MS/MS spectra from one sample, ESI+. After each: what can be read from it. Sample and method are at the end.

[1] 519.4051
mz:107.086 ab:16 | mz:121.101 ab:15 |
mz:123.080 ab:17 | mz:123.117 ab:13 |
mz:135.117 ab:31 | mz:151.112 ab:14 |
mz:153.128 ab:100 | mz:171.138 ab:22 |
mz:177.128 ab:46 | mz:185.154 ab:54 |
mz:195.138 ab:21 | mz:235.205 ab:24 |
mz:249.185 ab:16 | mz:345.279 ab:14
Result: Ion formula probably C32H55O5+. It comes off at 462 s.
Annotated peaks: 345.279: C23H37O2+; 249.185: C16H25O2+; 235.205: C16H27O+; 195.138: C12H19O2+; 185.154: C11H21O2+; 177.128: C12H17O+; 171.138: C10H19O2+; 153.128: C10H17O+; 151.112: C10H15O+; 135.117: C10H15+; 123.117: C9H15+; 123.080: C8H11O+; 121.101: C9H13+; 107.086: C8H11+

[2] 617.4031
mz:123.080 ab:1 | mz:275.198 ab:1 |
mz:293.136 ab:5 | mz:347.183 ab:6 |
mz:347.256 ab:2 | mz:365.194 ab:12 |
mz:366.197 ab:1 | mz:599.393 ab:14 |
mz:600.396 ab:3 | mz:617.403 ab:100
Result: Likely formula C34H58O8 ([M+Na]+, ion C34H58NaO8+). It comes off at 475 s.
Annotated peaks: 617.403: C34H58NaO8+ precursor; 599.393: C34H56NaO7+; 365.194: C18H30NaO6+; 347.256: C20H36NaO3+; 347.183: C18H28NaO5+; 293.136: C14H22NaO5+; 275.198: C16H28NaO2+; 123.080: C8H11O+

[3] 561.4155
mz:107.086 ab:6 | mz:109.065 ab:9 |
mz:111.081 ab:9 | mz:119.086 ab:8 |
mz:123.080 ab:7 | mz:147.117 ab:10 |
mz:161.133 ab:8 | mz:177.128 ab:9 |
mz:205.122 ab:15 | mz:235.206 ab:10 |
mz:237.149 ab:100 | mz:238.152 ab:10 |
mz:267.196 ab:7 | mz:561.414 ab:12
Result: The ion is C34H57O6+. It comes off at 463 s.
Annotated peaks: 561.414: C34H57O6+ precursor; 267.196: C16H27O3+; 237.149: C14H21O3+; 235.206: C16H27O+; 205.122: C13H17O2+; 177.128: C12H17O+; 161.133: C12H17+; 147.117: C11H15+; 123.080: C8H11O+; 119.086: C9H11+; 111.081: C7H11O+; 109.065: C7H9O+; 107.086: C8H11+

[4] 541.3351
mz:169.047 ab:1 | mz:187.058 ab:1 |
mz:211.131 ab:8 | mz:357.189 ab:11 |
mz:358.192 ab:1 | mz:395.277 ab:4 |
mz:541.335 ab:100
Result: Likely formula C27H50O9 ([M+Na]+, ion C27H50NaO9+). It comes off at 476 s.
Annotated peaks: 541.335: C27H50NaO9+ precursor; 395.277: C21H40NaO5+; 357.189: C16H30NaO7+; 211.131: C10H20NaO3+; 187.058: C6H12NaO5+; 169.047: C6H10NaO4+
Structure candidates for C27H50O9 [M+Na]+, most likely first: CCCCCCCCC(CC(=O)O)OC(=O)CC(CCCCCCC)OC1OC(C)C(O)C(O)C1O (in silico), p=0.14; CCCCCCCC(CC(=O)OC)OC(=O)CC(CCCCCCC)OC1OC(C)C(O)C(O)C1O (in silico), p=0.05; none of these, p=0.81

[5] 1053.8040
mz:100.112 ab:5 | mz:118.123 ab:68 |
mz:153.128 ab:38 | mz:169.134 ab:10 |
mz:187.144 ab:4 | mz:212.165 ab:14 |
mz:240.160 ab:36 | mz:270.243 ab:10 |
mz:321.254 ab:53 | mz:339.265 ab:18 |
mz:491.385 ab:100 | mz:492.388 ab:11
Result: The ion is C58H109N4O12+. It comes off at 490 s.
Annotated peaks: 491.385: C29H51N2O4+; 339.265: C19H35N2O3+; 321.254: C19H33N2O2+; 270.243: C16H32NO2+; 240.160: C13H22NO3+; 212.165: C12H22NO2+; 187.144: C9H19N2O2+; 169.134: C9H17N2O+; 153.128: C10H17O+; 118.123: C6H16NO+; 100.112: C6H14N+

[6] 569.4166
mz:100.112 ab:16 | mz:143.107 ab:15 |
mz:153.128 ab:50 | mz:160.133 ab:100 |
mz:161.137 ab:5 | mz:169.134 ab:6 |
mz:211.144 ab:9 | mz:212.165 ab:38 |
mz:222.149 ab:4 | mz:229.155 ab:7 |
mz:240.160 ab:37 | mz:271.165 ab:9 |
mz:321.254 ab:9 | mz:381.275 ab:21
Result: Likely formula C31H56N2O7 ([M+H]+, ion C31H57N2O7+). It comes off at 504 s.
Annotated peaks: 381.275: C21H37N2O4+; 321.254: C19H33N2O2+; 271.165: C13H23N2O4+; 240.160: C13H22NO3+; 229.155: C11H21N2O3+; 222.149: C13H20NO2+; 212.165: C12H22NO2+; 211.144: C11H19N2O2+; 169.134: C9H17N2O+; 160.133: C8H18NO2+; 153.128: C10H17O+; 143.107: C8H15O2+; 100.112: C6H14N+

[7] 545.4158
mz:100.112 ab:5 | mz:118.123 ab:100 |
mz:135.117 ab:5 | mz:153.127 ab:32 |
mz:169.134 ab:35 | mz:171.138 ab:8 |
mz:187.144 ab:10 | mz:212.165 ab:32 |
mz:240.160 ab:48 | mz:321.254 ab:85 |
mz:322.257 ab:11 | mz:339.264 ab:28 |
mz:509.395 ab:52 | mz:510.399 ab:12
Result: Likely formula C29H56N2O7 ([M+H]+, ion C29H57N2O7+). It comes off at 465 s.
Annotated peaks: 509.395: C29H53N2O5+; 339.264: C19H35N2O3+; 240.160: C13H22NO3+; 212.165: C12H22NO2+; 187.144: C9H19N2O2+; 169.134: C9H17N2O+; 153.127: C10H17O+; 135.117: C10H15+; 118.123: C6H16NO+; 100.112: C6H14N+

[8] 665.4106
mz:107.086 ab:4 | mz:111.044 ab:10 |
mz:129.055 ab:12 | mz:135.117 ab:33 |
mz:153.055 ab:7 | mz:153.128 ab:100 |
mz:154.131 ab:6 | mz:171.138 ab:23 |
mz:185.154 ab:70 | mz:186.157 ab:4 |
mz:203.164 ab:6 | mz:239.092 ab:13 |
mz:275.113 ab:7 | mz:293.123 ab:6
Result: The ion is C33H61O13+. It comes off at 460 s.
Annotated peaks: 293.123: C12H21O8+; 275.113: C12H19O7+; 239.092: C12H15O5+; 203.164: C11H23O3+; 185.154: C11H21O2+; 171.138: C10H19O2+; 153.128: C10H17O+; 153.055: C8H9O3+; 135.117: C10H15+; 129.055: C6H9O3+; 111.044: C6H7O2+; 107.086: C8H11+

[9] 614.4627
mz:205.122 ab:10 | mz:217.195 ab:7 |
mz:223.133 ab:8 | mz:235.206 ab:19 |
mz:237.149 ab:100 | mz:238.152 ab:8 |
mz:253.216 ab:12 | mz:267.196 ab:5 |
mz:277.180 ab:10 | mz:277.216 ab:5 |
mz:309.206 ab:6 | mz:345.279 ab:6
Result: Likely formula C34H60O8 ([M+NH4]+, ion C34H64NO8+). It comes off at 461 s.
Annotated peaks: 309.206: C18H29O4+; 277.216: C18H29O2+; 277.180: C17H25O3+; 267.196: C16H27O3+; 253.216: C16H29O2+; 237.149: C14H21O3+; 235.206: C16H27O+; 223.133: C13H19O3+; 217.195: C16H25+; 205.122: C13H17O2+

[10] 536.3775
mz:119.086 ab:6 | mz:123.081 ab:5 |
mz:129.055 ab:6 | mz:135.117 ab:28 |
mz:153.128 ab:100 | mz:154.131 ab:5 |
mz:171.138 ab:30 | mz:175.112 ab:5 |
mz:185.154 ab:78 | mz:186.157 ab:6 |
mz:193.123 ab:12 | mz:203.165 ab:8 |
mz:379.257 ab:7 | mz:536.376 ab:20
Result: Likely formula C27H50O9 ([M+NH4]+, ion C27H54NO9+). It comes off at 478 s.
Annotated peaks: 536.376: C27H54NO9+ precursor; 203.165: C11H23O3+; 193.123: C12H17O2+; 185.154: C11H21O2+; 175.112: C12H15O+; 171.138: C10H19O2+; 153.128: C10H17O+; 135.117: C10H15+; 129.055: C6H9O3+; 123.081: C8H11O+; 119.086: C9H11+

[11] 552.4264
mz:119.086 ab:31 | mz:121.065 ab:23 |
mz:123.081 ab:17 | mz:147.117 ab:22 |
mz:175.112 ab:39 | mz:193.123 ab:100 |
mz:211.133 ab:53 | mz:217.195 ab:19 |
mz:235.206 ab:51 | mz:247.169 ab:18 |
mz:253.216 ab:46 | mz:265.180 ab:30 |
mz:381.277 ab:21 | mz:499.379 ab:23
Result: Likely formula C32H54O6 ([M+NH4]+, ion C32H58NO6+). It comes off at 503 s.
Annotated peaks: 499.379: C32H51O4+; 265.180: C16H25O3+; 253.216: C16H29O2+; 247.169: C16H23O2+; 235.206: C16H27O+; 217.195: C16H25+; 211.133: C12H19O3+; 193.123: C12H17O2+; 175.112: C12H15O+; 147.117: C11H15+; 123.081: C8H11O+; 121.065: C8H9O+; 119.086: C9H11+

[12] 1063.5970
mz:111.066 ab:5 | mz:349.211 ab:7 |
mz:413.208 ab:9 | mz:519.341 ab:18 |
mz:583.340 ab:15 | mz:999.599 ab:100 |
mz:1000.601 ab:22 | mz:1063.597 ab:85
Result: No annotation. It comes off at 467 s.

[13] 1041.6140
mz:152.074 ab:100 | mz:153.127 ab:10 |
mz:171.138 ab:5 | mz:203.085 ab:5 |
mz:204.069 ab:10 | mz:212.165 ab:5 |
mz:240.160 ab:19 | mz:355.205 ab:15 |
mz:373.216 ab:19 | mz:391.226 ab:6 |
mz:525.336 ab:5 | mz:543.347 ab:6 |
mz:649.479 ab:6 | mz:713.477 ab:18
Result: No confident match or formula. It comes off at 466 s.

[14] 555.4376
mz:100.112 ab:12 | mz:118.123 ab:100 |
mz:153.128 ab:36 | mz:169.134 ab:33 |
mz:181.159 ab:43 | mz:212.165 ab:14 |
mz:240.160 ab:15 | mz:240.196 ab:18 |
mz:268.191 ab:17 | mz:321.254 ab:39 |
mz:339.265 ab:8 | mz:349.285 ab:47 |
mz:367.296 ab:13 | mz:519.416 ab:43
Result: Likely formula C31H58N2O6 ([M+H]+, ion C31H59N2O6+). Likely class: Carboxylic acids and derivatives. It comes off at 509 s.
Annotated peaks: 519.416: C31H55N2O4+; 367.296: C21H39N2O3+; 349.285: C21H37N2O2+; 339.265: C19H35N2O3+; 321.254: C19H33N2O2+; 268.191: C15H26NO3+; 240.196: C14H26NO2+; 240.160: C13H22NO3+; 212.165: C12H22NO2+; 181.159: C12H21O+; 169.134: C9H17N2O+; 153.128: C10H17O+; 118.123: C6H16NO+; 100.112: C6H14N+

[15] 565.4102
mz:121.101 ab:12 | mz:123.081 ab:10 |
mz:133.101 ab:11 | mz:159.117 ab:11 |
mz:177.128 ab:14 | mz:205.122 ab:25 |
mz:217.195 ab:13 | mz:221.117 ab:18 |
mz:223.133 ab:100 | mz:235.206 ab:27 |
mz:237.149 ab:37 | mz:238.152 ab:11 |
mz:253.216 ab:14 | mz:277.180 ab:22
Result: The ion is C33H57O7+. It comes off at 464 s.
Annotated peaks: 277.180: C17H25O3+; 253.216: C16H29O2+; 237.149: C14H21O3+; 235.206: C16H27O+; 223.133: C13H19O3+; 221.117: C13H17O3+; 217.195: C16H25+; 205.122: C13H17O2+; 177.128: C12H17O+; 159.117: C12H15+; 133.101: C10H13+; 123.081: C8H11O+; 121.101: C9H13+

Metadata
Organism or sample type: Variovorax sp. YR750
MS platform: Q Exactive
Preparation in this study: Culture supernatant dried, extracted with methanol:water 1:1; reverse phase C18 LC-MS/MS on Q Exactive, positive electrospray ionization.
Sample metadata: method: C18 reverse phase, positive mode, Q Exactive; extract: methanol-water (1:1); material: culture supernatant; medium: R2A; strain: Variovorax sp. YR750
Title: Populus trees 153 microbial isolates
MassIVE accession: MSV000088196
